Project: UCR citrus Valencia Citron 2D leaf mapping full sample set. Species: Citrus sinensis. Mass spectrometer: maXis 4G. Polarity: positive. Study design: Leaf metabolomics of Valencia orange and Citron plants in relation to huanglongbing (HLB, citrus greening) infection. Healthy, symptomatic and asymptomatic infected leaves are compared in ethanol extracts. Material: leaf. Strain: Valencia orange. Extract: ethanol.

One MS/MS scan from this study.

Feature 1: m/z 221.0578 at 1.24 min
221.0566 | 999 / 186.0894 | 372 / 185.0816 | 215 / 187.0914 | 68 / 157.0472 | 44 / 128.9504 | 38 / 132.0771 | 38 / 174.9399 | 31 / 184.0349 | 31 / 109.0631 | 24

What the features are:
1 (221.0578): Likely formula C10H9ClN4 ([M+H]+, ion C10H10ClN4+).
Assigned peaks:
  185.0816 C10H9N4+
  221.0566 C10H10ClN4+ (precursor)
